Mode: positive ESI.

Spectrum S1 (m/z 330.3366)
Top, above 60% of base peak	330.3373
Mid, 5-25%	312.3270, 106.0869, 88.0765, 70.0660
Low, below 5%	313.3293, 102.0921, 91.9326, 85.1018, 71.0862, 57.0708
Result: The ion is C20H44NO2+. Elutes at 3.8 min.
Annotated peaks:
57.0708 C4H9+
71.0862 C5H11+
85.1018 C6H13+
312.3270 C20H42NO+ (loss of H2O)
330.3373 C20H44NO2+ (precursor)

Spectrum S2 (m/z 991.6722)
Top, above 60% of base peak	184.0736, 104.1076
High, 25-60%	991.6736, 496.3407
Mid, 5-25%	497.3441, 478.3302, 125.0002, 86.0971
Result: The ion is C48H101N2O14P2+. Likely class: Glycerophospholipids. Elutes at 3.8 min.
Annotated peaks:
86.0971 C5H12N+
104.1076 C5H14NO+
991.6736 C48H101N2O14P2+ (precursor)

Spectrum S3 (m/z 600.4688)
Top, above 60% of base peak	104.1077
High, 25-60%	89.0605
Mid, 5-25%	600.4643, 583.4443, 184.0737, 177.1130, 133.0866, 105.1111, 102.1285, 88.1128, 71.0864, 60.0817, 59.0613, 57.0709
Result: The ion is C30H66NO10+. Likely class: Organooxygen compounds. Elutes at 3.8 min.
Annotated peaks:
57.0709 C4H9+
71.0864 C5H11+
89.0605 C4H9O2+
133.0866 C6H13O3+
177.1130 C8H17O4+
583.4443 C30H63O10+ (loss of NH3)

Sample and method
Source: Homo sapiens
Acquired on: Q-Exactive
Preparation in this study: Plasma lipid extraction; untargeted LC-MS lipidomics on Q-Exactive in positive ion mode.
Clinical group: normal control
Material: plasma
Method: positive mode LC-MS, Q-Exactive
Study: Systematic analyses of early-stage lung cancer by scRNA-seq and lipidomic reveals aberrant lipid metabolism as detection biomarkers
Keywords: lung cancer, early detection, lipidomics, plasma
